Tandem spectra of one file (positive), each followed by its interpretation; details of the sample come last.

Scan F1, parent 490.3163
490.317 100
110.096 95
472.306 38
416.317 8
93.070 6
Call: Ion formula C28H44NO6+; adduct and structure open. Retention 429 s.
Peak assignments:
- 93.070 = C7H9+
- 110.096 = C7H12N+
- 416.317 = C26H42NO3+ (C2H2O3 lost)
- 472.306 = C28H42NO5+ (H2O lost)
- 490.317 = C28H44NO6+ (precursor)

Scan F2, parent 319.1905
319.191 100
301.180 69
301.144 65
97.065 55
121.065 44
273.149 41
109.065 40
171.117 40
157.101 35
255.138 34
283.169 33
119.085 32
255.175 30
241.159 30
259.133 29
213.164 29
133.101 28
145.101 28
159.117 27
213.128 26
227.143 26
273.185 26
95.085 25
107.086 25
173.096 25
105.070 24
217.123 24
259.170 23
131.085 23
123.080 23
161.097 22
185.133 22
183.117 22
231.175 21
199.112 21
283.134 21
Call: Ion formula C19H27O4+; adduct and structure open. Retention 430 s.
Peak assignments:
- 95.085 = C7H11+
- 97.065 = C6H9O+
- 105.070 = C8H9+
- 107.086 = C8H11+
- 109.065 = C7H9O+
- 119.085 = C9H11+
- 121.065 = C8H9O+ (C11H18O3 lost)
- 123.080 = C8H11O+ (C11H16O3 lost)
- 131.085 = C10H11+ (C9H16O4 lost)
- 133.101 = C10H13+ (C9H14O4 lost)
- 145.101 = C11H13+ (C8H14O4 lost)
- 157.101 = C12H13+ (C7H14O4 lost)
- 159.117 = C12H15+ (C7H12O4 lost)
- 161.097 = C11H13O+ (C8H14O3 lost)
- 171.117 = C13H15+ (C6H12O4 lost)
- 173.096 = C12H13O+ (C7H14O3 lost)
- 183.117 = C14H15+ (C5H12O4 lost)
- 185.133 = C14H17+ (C5H10O4 lost)
- 199.112 = C14H15O+ (C5H12O3 lost)
- 213.128 = C15H17O+ (C4H10O3 lost)
- 213.164 = C16H21+ (C3H6O4 lost)
- 217.123 = C14H17O2+ (C5H10O2 lost)
- 227.143 = C16H19O+ (C3H8O3 lost)
- 231.175 = C16H23O+ (C3H4O3 lost)
- 241.159 = C17H21O+ (C2H6O3 lost)
- 255.138 = C17H19O2+ (C2H8O2 lost)
- 255.175 = C18H23O+ (CH2O2 + H2O lost)
- 259.133 = C16H19O3+ (C3H8O lost)
- 259.170 = C17H23O2+ (C2H4O2 lost)
- 273.149 = C17H21O3+ (C2H6O lost)
- 273.185 = C18H25O2+ (CH2O2 lost)
- 283.169 = C19H23O2+ (2 H2O lost)
- 301.180 = C19H25O3+ (H2O lost)
- 319.191 = C19H27O4+ (precursor)

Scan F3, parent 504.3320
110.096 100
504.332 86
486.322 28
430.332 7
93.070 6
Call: Ion formula C29H46NO6+; adduct and structure open. Retention 431 s.
Peak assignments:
- 93.070 = C7H9+
- 110.096 = C7H12N+
- 430.332 = C27H44NO3+ (C2H2O3 lost)
- 486.322 = C29H44NO5+ (H2O lost)
- 504.332 = C29H46NO6+ (precursor)

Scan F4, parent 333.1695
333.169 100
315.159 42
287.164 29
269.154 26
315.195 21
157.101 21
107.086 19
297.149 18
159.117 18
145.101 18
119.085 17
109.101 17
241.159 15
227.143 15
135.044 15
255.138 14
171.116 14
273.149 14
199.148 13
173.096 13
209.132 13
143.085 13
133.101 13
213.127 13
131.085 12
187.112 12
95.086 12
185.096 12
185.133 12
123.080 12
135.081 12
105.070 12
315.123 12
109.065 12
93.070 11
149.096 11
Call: Ion formula C19H25O5+; adduct and structure open. Retention 432 s.
Peak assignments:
- 93.070 = C7H9+
- 95.086 = C7H11+
- 105.070 = C8H9+
- 107.086 = C8H11+
- 109.065 = C7H9O+
- 109.101 = C8H13+
- 119.085 = C9H11+
- 123.080 = C8H11O+
- 131.085 = C10H11+
- 133.101 = C10H13+
- 135.044 = C8H7O2+ (C11H18O3 lost)
- 135.081 = C9H11O+ (C10H14O4 lost)
- 143.085 = C11H11+ (C8H14O5 lost)
- 145.101 = C11H13+ (C8H12O5 lost)
- 149.096 = C10H13O+ (C9H12O4 lost)
- 157.101 = C12H13+ (C7H12O5 lost)
- 159.117 = C12H15+ (C7H10O5 lost)
- 171.116 = C13H15+ (C6H10O5 lost)
- 173.096 = C12H13O+ (C7H12O4 lost)
- 185.096 = C13H13O+ (C6H12O4 lost)
- 185.133 = C14H17+ (C5H8O5 lost)
- 187.112 = C13H15O+ (C6H10O4 lost)
- 199.148 = C15H19+ (C4H6O5 lost)
- 209.132 = C16H17+ (C3H8O5 lost)
- 213.127 = C15H17O+ (C4H8O4 lost)
- 227.143 = C16H19O+ (C3H6O4 lost)
- 241.159 = C17H21O+ (C2H4O4 lost)
- 255.138 = C17H19O2+ (C2H6O3 lost)
- 269.154 = C18H21O2+ (CH2O2 + H2O lost)
- 273.149 = C17H21O3+ (C2H4O2 lost)
- 287.164 = C18H23O3+ (CH2O2 lost)
- 297.149 = C19H21O3+ (2 H2O lost)
- 315.159 = C19H23O4+ (H2O lost)
- 333.169 = C19H25O5+ (precursor)

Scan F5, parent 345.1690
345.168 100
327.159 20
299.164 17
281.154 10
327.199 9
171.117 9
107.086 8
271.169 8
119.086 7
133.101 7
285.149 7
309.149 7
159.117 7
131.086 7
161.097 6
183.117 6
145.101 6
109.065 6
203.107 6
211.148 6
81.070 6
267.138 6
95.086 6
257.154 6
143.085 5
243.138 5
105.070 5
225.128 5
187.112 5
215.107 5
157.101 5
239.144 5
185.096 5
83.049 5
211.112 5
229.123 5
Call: Ion formula C20H25O5+; adduct and structure open. Retention 433 s.
Peak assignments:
- 81.070 = C6H9+
- 83.049 = C5H7O+
- 95.086 = C7H11+
- 105.070 = C8H9+
- 107.086 = C8H11+
- 109.065 = C7H9O+
- 119.086 = C9H11+
- 131.086 = C10H11+
- 133.101 = C10H13+
- 143.085 = C11H11+
- 145.101 = C11H13+
- 157.101 = C12H13+ (C8H12O5 lost)
- 159.117 = C12H15+ (C8H10O5 lost)
- 161.097 = C11H13O+ (C9H12O4 lost)
- 171.117 = C13H15+ (C7H10O5 lost)
- 183.117 = C14H15+ (C6H10O5 lost)
- 185.096 = C13H13O+ (C7H12O4 lost)
- 187.112 = C13H15O+ (C7H10O4 lost)
- 203.107 = C13H15O2+ (C7H10O3 lost)
- 211.112 = C15H15O+ (C5H10O4 lost)
- 211.148 = C16H19+ (C4H6O5 lost)
- 215.107 = C14H15O2+ (C6H10O3 lost)
- 225.128 = C16H17O+ (C4H8O4 lost)
- 229.123 = C15H17O2+ (C5H8O3 lost)
- 239.144 = C17H19O+ (C3H6O4 lost)
- 243.138 = C16H19O2+ (C4H6O3 lost)
- 257.154 = C17H21O2+ (C3H4O3 lost)
- 267.138 = C18H19O2+ (C2H6O3 lost)
- 271.169 = C18H23O2+ (C2H2O3 lost)
- 281.154 = C19H21O2+ (CH2O2 + H2O lost)
- 285.149 = C18H21O3+ (C2H4O2 lost)
- 299.164 = C19H23O3+ (CH2O2 lost)
- 309.149 = C20H21O3+ (2 H2O lost)
- 327.159 = C20H23O4+ (H2O lost)
- 345.168 = C20H25O5+ (precursor)

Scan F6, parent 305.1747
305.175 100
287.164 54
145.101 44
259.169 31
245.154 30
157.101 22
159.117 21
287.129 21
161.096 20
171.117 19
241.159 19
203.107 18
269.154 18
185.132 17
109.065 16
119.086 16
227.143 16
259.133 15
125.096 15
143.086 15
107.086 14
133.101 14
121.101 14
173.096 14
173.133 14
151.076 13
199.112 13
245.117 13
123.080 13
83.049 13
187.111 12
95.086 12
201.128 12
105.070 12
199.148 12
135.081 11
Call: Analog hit: parthenolide | C=C1C(=O)OC2C1CCC(C)=CCCC1(C)OC21 | [M+H]+ | delta +56.0262 | +C3H4O. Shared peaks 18, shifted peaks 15. Formula C18H24O4, [M+H]+. The formula is firmer than the structure. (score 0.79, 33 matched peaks). Retention 433 s.
Peak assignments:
- 95.086 = C7H11+
- 105.070 = C8H9+
- 107.086 = C8H11+ (C10H14O4 lost)
- 109.065 = C7H9O+ (C11H16O3 lost)
- 119.086 = C9H11+ (C9H14O4 lost)
- 121.101 = C9H13+ (C9H12O4 lost)
- 123.080 = C8H11O+ (C10H14O3 lost)
- 125.096 = C8H13O+ (C10H12O3 lost)
- 133.101 = C10H13+ (C8H12O4 lost)
- 135.081 = C9H11O+ (C9H14O3 lost)
- 143.086 = C11H11+ (C7H14O4 lost)
- 145.101 = C11H13+ (C7H12O4 lost)
- 151.076 = C9H11O2+ (C9H14O2 lost)
- 157.101 = C12H13+ (C6H12O4 lost)
- 159.117 = C12H15+ (C6H10O4 lost)
- 161.096 = C11H13O+ (C7H12O3 lost)
- 171.117 = C13H15+ (C5H10O4 lost)
- 173.096 = C12H13O+ (C6H12O3 lost)
- 185.132 = C14H17+ (C4H8O4 lost)
- 187.111 = C13H15O+ (C5H10O3 lost)
- 199.112 = C14H15O+ (C4H10O3 lost)
- 201.128 = C14H17O+ (C4H8O3 lost)
- 203.107 = C13H15O2+ (C5H10O2 lost)
- 227.143 = C16H19O+ (C2H6O3 lost)
- 241.159 = C17H21O+ (CH2O2 + H2O lost)
- 245.117 = C15H17O3+ (C3H8O lost)
- 245.154 = C16H21O2+ (C2H4O2 lost)
- 259.133 = C16H19O3+ (C2H6O lost)
- 259.169 = C17H23O2+ (CH2O2 lost)
- 269.154 = C18H21O2+ (2 H2O lost)
- 287.164 = C18H23O3+ (H2O lost)
- 305.175 = C18H25O4+ (precursor)

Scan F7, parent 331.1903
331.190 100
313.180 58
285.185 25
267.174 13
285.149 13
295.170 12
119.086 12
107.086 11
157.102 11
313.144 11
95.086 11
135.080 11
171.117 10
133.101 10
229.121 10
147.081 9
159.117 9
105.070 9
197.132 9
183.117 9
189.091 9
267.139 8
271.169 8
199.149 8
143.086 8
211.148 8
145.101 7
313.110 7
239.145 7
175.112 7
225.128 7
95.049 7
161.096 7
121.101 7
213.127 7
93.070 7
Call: Ion formula C20H27O4+; adduct and structure open. Retention 433 s.
Peak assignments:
- 93.070 = C7H9+
- 95.049 = C6H7O+
- 95.086 = C7H11+
- 105.070 = C8H9+
- 107.086 = C8H11+
- 119.086 = C9H11+
- 121.101 = C9H13+
- 133.101 = C10H13+ (C10H14O4 lost)
- 135.080 = C9H11O+ (C11H16O3 lost)
- 143.086 = C11H11+ (C9H16O4 lost)
- 145.101 = C11H13+ (C9H14O4 lost)
- 147.081 = C10H11O+ (C10H16O3 lost)
- 157.102 = C12H13+ (C8H14O4 lost)
- 159.117 = C12H15+ (C8H12O4 lost)
- 161.096 = C11H13O+ (C9H14O3 lost)
- 171.117 = C13H15+ (C7H12O4 lost)
- 175.112 = C12H15O+ (C8H12O3 lost)
- 183.117 = C14H15+ (C6H12O4 lost)
- 189.091 = C12H13O2+ (C8H14O2 lost)
- 197.132 = C15H17+ (C5H10O4 lost)
- 199.149 = C15H19+ (C5H8O4 lost)
- 211.148 = C16H19+ (C4H8O4 lost)
- 213.127 = C15H17O+ (C5H10O3 lost)
- 225.128 = C16H17O+ (C4H10O3 lost)
- 267.174 = C19H23O+ (CH2O2 + H2O lost)
- 271.169 = C18H23O2+ (C2H4O2 lost)
- 285.149 = C18H21O3+ (C2H6O lost)
- 285.185 = C19H25O2+ (CH2O2 lost)
- 295.170 = C20H23O2+ (2 H2O lost)
- 313.180 = C20H25O3+ (H2O lost)
- 331.190 = C20H27O4+ (precursor)

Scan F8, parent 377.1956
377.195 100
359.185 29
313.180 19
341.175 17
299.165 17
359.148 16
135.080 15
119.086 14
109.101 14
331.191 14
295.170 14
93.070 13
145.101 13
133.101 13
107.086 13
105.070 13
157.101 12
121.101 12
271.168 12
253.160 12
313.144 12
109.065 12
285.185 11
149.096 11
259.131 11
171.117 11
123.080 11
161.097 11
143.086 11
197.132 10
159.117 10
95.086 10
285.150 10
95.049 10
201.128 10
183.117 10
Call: Ion formula C21H29O6+; adduct and structure open. Likely class: Prenol lipids. Retention 439 s.
Peak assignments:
- 93.070 = C7H9+
- 95.049 = C6H7O+
- 95.086 = C7H11+
- 105.070 = C8H9+
- 107.086 = C8H11+
- 109.065 = C7H9O+
- 109.101 = C8H13+
- 119.086 = C9H11+
- 121.101 = C9H13+
- 123.080 = C8H11O+
- 133.101 = C10H13+
- 135.080 = C9H11O+
- 143.086 = C11H11+
- 145.101 = C11H13+
- 149.096 = C10H13O+
- 157.101 = C12H13+
- 159.117 = C12H15+
- 161.097 = C11H13O+
- 171.117 = C13H15+
- 183.117 = C14H15+ (C7H14O6 lost)
- 197.132 = C15H17+ (C6H12O6 lost)
- 201.128 = C14H17O+ (C7H12O5 lost)
- 253.160 = C18H21O+ (C3H8O5 lost)
- 285.150 = C18H21O3+ (C3H8O3 lost)
- 285.185 = C19H25O2+ (C2H4O4 lost)
- 295.170 = C20H23O2+ (CH6O4 lost)
- 299.165 = C19H23O3+ (C2H6O3 lost)
- 313.144 = C19H21O4+ (C2H8O2 lost)
- 313.180 = C20H25O3+ (CH2O2 + H2O lost)
- 331.191 = C20H27O4+ (CH2O2 lost)
- 341.175 = C21H25O4+ (2 H2O lost)
- 359.185 = C21H27O5+ (H2O lost)
- 377.195 = C21H29O6+ (precursor)

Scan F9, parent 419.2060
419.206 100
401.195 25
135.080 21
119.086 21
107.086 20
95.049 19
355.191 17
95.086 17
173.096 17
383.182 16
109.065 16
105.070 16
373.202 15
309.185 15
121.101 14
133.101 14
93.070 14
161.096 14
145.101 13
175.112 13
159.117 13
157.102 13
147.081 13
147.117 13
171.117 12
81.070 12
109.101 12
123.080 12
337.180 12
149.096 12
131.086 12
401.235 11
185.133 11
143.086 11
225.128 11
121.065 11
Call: C23H31O7+; most likely C23H30O7 as [M+H]+. No structure assigned. Retention 440 s.
Peak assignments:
- 81.070 = C6H9+
- 93.070 = C7H9+
- 95.049 = C6H7O+
- 95.086 = C7H11+
- 105.070 = C8H9+
- 107.086 = C8H11+
- 109.065 = C7H9O+
- 109.101 = C8H13+
- 119.086 = C9H11+
- 121.065 = C8H9O+
- 121.101 = C9H13+
- 123.080 = C8H11O+
- 131.086 = C10H11+
- 133.101 = C10H13+
- 135.080 = C9H11O+
- 143.086 = C11H11+
- 145.101 = C11H13+
- 147.081 = C10H11O+
- 147.117 = C11H15+
- 149.096 = C10H13O+
- 157.102 = C12H13+
- 159.117 = C12H15+
- 161.096 = C11H13O+
- 171.117 = C13H15+
- 173.096 = C12H13O+
- 175.112 = C12H15O+
- 185.133 = C14H17+
- 225.128 = C16H17O+ (C7H14O6 lost)
- 309.185 = C21H25O2+ (C2H6O5 lost)
- 337.180 = C22H25O3+ (CH6O4 lost)
- 355.191 = C22H27O4+ (CH2O2 + H2O lost)
- 373.202 = C22H29O5+ (CH2O2 lost)
- 401.195 = C23H29O6+ (H2O lost)
- 419.206 = C23H31O7+ (precursor)

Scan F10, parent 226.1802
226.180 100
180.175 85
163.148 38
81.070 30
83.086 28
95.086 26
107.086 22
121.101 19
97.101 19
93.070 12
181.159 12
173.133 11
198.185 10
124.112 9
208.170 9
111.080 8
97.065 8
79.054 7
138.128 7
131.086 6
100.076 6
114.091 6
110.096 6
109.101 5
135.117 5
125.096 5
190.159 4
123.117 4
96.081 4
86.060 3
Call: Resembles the [M+H-H2O]+ spectrum of Brassylic acid (O=C(O)CCCCCCCCCCCC(=O)O, m/z 227.1642); the precursor differs by +HN -O. 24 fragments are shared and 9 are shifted. Ion formula C13H24NO2+. Probably O replaced by NH (such as acid to amide); the site is not known. The formula is firmer than the structure. Retention 441 s.
Peak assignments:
- 79.054 = C6H7+ (C7H17NO2 lost)
- 81.070 = C6H9+ (C7H15NO2 lost)
- 83.086 = C6H11+ (C7H13NO2 lost)
- 93.070 = C7H9+ (C6H15NO2 lost)
- 95.086 = C7H11+ (C6H13NO2 lost)
- 96.081 = C6H10N+ (C7H14O2 lost)
- 97.065 = C6H9O+ (C7H15NO lost)
- 97.101 = C7H13+ (C6H11NO2 lost)
- 100.076 = C5H10NO+ (C8H14O lost)
- 107.086 = C8H11+ (C5H13NO2 lost)
- 109.101 = C8H13+ (C5H11NO2 lost)
- 110.096 = C7H12N+ (C6H12O2 lost)
- 111.080 = C7H11O+ (C6H13NO lost)
- 114.091 = C6H12NO+ (C7H12O lost)
- 121.101 = C9H13+ (C4H11NO2 lost)
- 123.117 = C9H15+ (C4H9NO2 lost)
- 124.112 = C8H14N+ (C5H10O2 lost)
- 125.096 = C8H13O+ (C5H11NO lost)
- 131.086 = C10H11+ (C3H13NO2 lost)
- 135.117 = C10H15+ (C3H9NO2 lost)
- 138.128 = C9H16N+ (C4H8O2 lost)
- 163.148 = C12H19+ (CH5NO2 lost)
- 173.133 = C13H17+ (2 H2O + NH3 lost)
- 180.175 = C12H22N+ (CH2O2 lost)
- 181.159 = C12H21O+ (CH3NO lost)
- 190.159 = C13H20N+ (2 H2O lost)
- 208.170 = C13H22NO+ (H2O lost)
- 226.180 = C13H24NO2+ (precursor)

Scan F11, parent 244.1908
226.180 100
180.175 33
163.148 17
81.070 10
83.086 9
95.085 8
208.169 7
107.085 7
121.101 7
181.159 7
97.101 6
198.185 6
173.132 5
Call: C13H26NO3+; most likely C13H25NO3 as [M+H]+. No structure assigned. Likely class: Fatty Acyls. Retention 443 s.
Possible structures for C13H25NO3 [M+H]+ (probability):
- 13-amino-13-oxotridecanoic acid, NC(=O)CCCCCCCCCCCC(=O)O (in silico): 0.21
- something else: 0.79
Peak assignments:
- 81.070 = C6H9+ (C7H17NO3 lost)
- 83.086 = C6H11+ (C7H15NO3 lost)
- 95.085 = C7H11+ (C6H15NO3 lost)
- 97.101 = C7H13+ (C6H13NO3 lost)
- 107.085 = C8H11+ (C5H15NO3 lost)
- 121.101 = C9H13+ (C4H13NO3 lost)
- 163.148 = C12H19+ (CH7NO3 lost)
- 173.132 = C13H17+ (H9NO3 lost)
- 180.175 = C12H22N+ (CH2O2 + H2O lost)
- 181.159 = C12H21O+ (CH5NO2 lost)
- 198.185 = C12H24NO+ (CH2O2 lost)
- 208.169 = C13H22NO+ (2 H2O lost)
- 226.180 = C13H24NO2+ (H2O lost)

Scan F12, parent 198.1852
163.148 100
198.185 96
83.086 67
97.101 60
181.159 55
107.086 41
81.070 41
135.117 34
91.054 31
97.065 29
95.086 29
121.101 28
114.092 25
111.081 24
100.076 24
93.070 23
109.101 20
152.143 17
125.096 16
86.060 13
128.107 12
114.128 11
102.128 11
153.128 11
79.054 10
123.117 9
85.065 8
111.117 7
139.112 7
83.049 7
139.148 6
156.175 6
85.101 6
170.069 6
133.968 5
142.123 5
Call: Ion formula C12H24NO+; adduct and structure open. Retention 443 s.
Peak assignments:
- 79.054 = C6H7+ (C6H17NO lost)
- 81.070 = C6H9+ (C6H15NO lost)
- 83.049 = C5H7O+ (C7H17N lost)
- 83.086 = C6H11+ (C6H13NO lost)
- 85.065 = C5H9O+ (C7H15N lost)
- 85.101 = C6H13+ (C6H11NO lost)
- 86.060 = C4H8NO+ (C8H16 lost)
- 91.054 = C7H7+ (C5H17NO lost)
- 93.070 = C7H9+ (C5H15NO lost)
- 95.086 = C7H11+ (C5H13NO lost)
- 97.065 = C6H9O+ (C6H15N lost)
- 97.101 = C7H13+ (C5H11NO lost)
- 100.076 = C5H10NO+ (C7H14 lost)
- 102.128 = C6H16N+ (C6H8O lost)
- 107.086 = C8H11+ (C4H13NO lost)
- 109.101 = C8H13+ (C4H11NO lost)
- 111.081 = C7H11O+ (C5H13N lost)
- 111.117 = C8H15+ (C4H9NO lost)
- 114.092 = C6H12NO+ (C6H12 lost)
- 114.128 = C7H16N+ (C5H8O lost)
- 121.101 = C9H13+ (C3H11NO lost)
- 123.117 = C9H15+ (C3H9NO lost)
- 125.096 = C8H13O+ (C4H11N lost)
- 128.107 = C7H14NO+ (C5H10 lost)
- 135.117 = C10H15+ (C2H9NO lost)
- 139.112 = C9H15O+ (C3H9N lost)
- 139.148 = C10H19+ (C2H5NO lost)
- 142.123 = C8H16NO+ (C4H8 lost)
- 152.143 = C10H18N+ (C2H6O lost)
- 153.128 = C10H17O+ (C2H7N lost)
- 156.175 = C10H22N+ (C2H2O lost)
- 163.148 = C12H19+ (H2O + NH3 lost)
- 181.159 = C12H21O+ (NH3 lost)
- 198.185 = C12H24NO+ (precursor)

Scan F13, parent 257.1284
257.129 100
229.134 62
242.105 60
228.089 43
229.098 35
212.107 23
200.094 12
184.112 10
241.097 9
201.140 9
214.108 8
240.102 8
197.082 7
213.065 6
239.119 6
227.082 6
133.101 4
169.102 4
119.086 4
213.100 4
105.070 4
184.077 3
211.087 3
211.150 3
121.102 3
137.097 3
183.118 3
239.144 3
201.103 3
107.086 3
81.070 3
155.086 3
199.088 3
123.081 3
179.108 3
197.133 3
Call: Ion formula C15H17N2O2+; adduct and structure open. Retention 444 s.
Peak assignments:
- 81.070 = C6H9+ (C9H8N2O2 lost)
- 105.070 = C8H9+ (C7H8N2O2 lost)
- 107.086 = C8H11+ (C7H6N2O2 lost)
- 119.086 = C9H11+ (C6H6N2O2 lost)
- 121.102 = C9H13+ (C6H4N2O2 lost)
- 123.081 = C8H11O+ (C7H6N2O lost)
- 133.101 = C10H13+ (C5H4N2O2 lost)
- 137.097 = C9H13O+ (C6H4N2O lost)
- 155.086 = C12H11+ (C3H6N2O2 lost)
- 169.102 = C13H13+ (C2H4N2O2 lost)
- 179.108 = C11H15O2+ (C4H2N2 lost)
- 183.118 = C14H15+ (CH2N2O2 lost)
- 184.112 = C13H14N+ (C2H3NO2 lost)
- 199.088 = C12H11N2O+ (C3H6O lost)
- 200.094 = C12H12N2O+•
- 201.103 = C12H13N2O+ (C3H4O lost)
- 201.140 = C13H17N2+ (C2O2 lost)
- 211.087 = C13H11N2O+ (C2H6O lost)
- 212.107 = C14H14NO+ (CH3NO lost)
- 213.065 = C12H9N2O2+ (C3H8 lost)
- 227.082 = C13H11N2O2+ (C2H6 lost)
- 228.089 = C13H12N2O2+•
- 229.098 = C13H13N2O2+ (C2H4 lost)
- 229.134 = C14H17N2O+ (CO lost)
- 239.119 = C15H15N2O+ (H2O lost)
- 240.102 = C15H14NO2+ (NH3 lost)
- 241.097 = C14H13N2O2+ (CH4 lost)
- 242.105 = C14H14N2O2+•
- 257.129 = C15H17N2O2+ (precursor)

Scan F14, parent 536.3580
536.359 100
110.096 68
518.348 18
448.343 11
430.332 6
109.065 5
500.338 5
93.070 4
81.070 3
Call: Ion formula C30H50NO7+; adduct and structure open. Retention 444 s.
Peak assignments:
- 81.070 = C6H9+
- 93.070 = C7H9+
- 109.065 = C7H9O+
- 110.096 = C7H12N+
- 430.332 = C27H44NO3+ (C3H6O4 lost)
- 448.343 = C27H46NO4+ (C3H4O3 lost)
- 500.338 = C30H46NO5+ (2 H2O lost)
- 518.348 = C30H48NO6+ (H2O lost)
- 536.359 = C30H50NO7+ (precursor)

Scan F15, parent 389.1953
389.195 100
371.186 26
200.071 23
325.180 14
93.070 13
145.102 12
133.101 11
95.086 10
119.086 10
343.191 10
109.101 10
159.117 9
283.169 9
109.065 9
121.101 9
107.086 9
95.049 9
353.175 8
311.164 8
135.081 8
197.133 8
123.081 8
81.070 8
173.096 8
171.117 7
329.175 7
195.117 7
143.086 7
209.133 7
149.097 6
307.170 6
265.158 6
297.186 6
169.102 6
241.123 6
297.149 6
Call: Ion formula C22H29O6+; adduct and structure open. Retention 445 s.
Peak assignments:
- 81.070 = C6H9+
- 93.070 = C7H9+
- 95.049 = C6H7O+
- 95.086 = C7H11+
- 107.086 = C8H11+
- 109.065 = C7H9O+
- 109.101 = C8H13+
- 119.086 = C9H11+
- 121.101 = C9H13+
- 123.081 = C8H11O+
- 133.101 = C10H13+
- 135.081 = C9H11O+
- 143.086 = C11H11+
- 145.102 = C11H13+
- 149.097 = C10H13O+
- 159.117 = C12H15+
- 169.102 = C13H13+
- 171.117 = C13H15+
- 173.096 = C12H13O+
- 195.117 = C15H15+ (C7H14O6 lost)
- 197.133 = C15H17+ (C7H12O6 lost)
- 209.133 = C16H17+ (C6H12O6 lost)
- 241.123 = C16H17O2+ (C6H12O4 lost)
- 265.158 = C19H21O+ (C3H8O5 lost)
- 283.169 = C19H23O2+ (C3H6O4 lost)
- 297.149 = C19H21O3+ (C3H8O3 lost)
- 297.186 = C20H25O2+ (C2H4O4 lost)
- 307.170 = C21H23O2+ (CH6O4 lost)
- 311.164 = C20H23O3+ (C2H6O3 lost)
- 325.180 = C21H25O3+ (CH2O2 + H2O lost)
- 329.175 = C20H25O4+ (C2H4O2 lost)
- 343.191 = C21H27O4+ (CH2O2 lost)
- 353.175 = C22H25O4+ (2 H2O lost)
- 371.186 = C22H27O5+ (H2O lost)
- 389.195 = C22H29O6+ (precursor)

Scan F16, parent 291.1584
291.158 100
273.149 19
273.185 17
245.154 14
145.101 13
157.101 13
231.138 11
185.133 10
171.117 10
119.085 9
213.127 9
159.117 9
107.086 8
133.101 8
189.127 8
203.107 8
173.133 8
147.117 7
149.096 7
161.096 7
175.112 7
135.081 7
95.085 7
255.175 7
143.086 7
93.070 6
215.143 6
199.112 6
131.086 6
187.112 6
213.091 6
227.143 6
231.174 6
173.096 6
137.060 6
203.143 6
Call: Ion formula C17H23O4+; adduct and structure open. Retention 446 s.
Peak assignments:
- 93.070 = C7H9+ (C10H14O4 lost)
- 95.085 = C7H11+ (C10H12O4 lost)
- 107.086 = C8H11+ (C9H12O4 lost)
- 119.085 = C9H11+ (C8H12O4 lost)
- 131.086 = C10H11+ (C7H12O4 lost)
- 133.101 = C10H13+ (C7H10O4 lost)
- 135.081 = C9H11O+ (C8H12O3 lost)
- 137.060 = C8H9O2+ (C9H14O2 lost)
- 143.086 = C11H11+ (C6H12O4 lost)
- 145.101 = C11H13+ (C6H10O4 lost)
- 147.117 = C11H15+ (C6H8O4 lost)
- 149.096 = C10H13O+ (C7H10O3 lost)
- 157.101 = C12H13+ (C5H10O4 lost)
- 159.117 = C12H15+ (C5H8O4 lost)
- 161.096 = C11H13O+ (C6H10O3 lost)
- 171.117 = C13H15+ (C4H8O4 lost)
- 173.096 = C12H13O+ (C5H10O3 lost)
- 173.133 = C13H17+ (C4H6O4 lost)
- 175.112 = C12H15O+ (C5H8O3 lost)
- 185.133 = C14H17+ (C3H6O4 lost)
- 187.112 = C13H15O+ (C4H8O3 lost)
- 189.127 = C13H17O+ (C4H6O3 lost)
- 199.112 = C14H15O+ (C3H8O3 lost)
- 203.107 = C13H15O2+ (C4H8O2 lost)
- 203.143 = C14H19O+ (C3H4O3 lost)
- 213.091 = C14H13O2+ (C3H10O2 lost)
- 213.127 = C15H17O+ (C2H6O3 lost)
- 215.143 = C15H19O+ (C2H4O3 lost)
- 227.143 = C16H19O+ (CH2O2 + H2O lost)
- 231.138 = C15H19O2+ (C2H4O2 lost)
- 245.154 = C16H21O2+ (CH2O2 lost)
- 273.149 = C17H21O3+ (H2O lost)
- 291.158 = C17H23O4+ (precursor)

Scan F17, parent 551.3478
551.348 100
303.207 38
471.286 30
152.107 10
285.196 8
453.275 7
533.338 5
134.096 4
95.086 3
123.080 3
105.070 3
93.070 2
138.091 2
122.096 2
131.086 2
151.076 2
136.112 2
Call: Ion formula C33H47N2O5+; adduct and structure open. Retention 447 s.
Peak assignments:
- 93.070 = C7H9+
- 95.086 = C7H11+
- 105.070 = C8H9+
- 122.096 = C8H12N+
- 123.080 = C8H11O+
- 131.086 = C10H11+
- 134.096 = C9H12N+
- 136.112 = C9H14N+
- 138.091 = C8H12NO+
- 151.076 = C9H11O2+
- 152.107 = C9H14NO+
- 285.196 = C18H25N2O+
- 303.207 = C18H27N2O2+
- 453.275 = C27H37N2O4+ (C6H10O lost)
- 471.286 = C27H39N2O5+ (C6H8 lost)
- 533.338 = C33H45N2O4+ (H2O lost)
- 551.348 = C33H47N2O5+ (precursor)

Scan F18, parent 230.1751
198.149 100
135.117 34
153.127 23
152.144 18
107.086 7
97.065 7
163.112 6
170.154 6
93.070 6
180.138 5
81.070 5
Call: C12H24NO3+; most likely C12H23NO3 as [M+H]+. No structure assigned. Likely class: Fatty Acyls. Retention 447 s.
Peak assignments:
- 81.070 = C6H9+ (C6H15NO3 lost)
- 93.070 = C7H9+ (C5H15NO3 lost)
- 97.065 = C6H9O+ (C6H15NO2 lost)
- 107.086 = C8H11+ (C4H13NO3 lost)
- 135.117 = C10H15+ (C2H9NO3 lost)
- 152.144 = C10H18N+ (C2H6O3 lost)
- 153.127 = C10H17O+ (C2H7NO2 lost)
- 163.112 = C11H15O+ (CH9NO2 lost)
- 170.154 = C10H20NO+ (C2H4O2 lost)
- 180.138 = C11H18NO+ (CH6O2 lost)
- 198.149 = C11H20NO2+ (CH4O lost)

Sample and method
Source given for the study: environmental samples
Acquired on: Q Exactive
Extract: solid phase extraction (PPL), methanol
Method: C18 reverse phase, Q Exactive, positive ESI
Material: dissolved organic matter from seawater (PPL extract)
Title: Lab ETNP 2017 and 2018
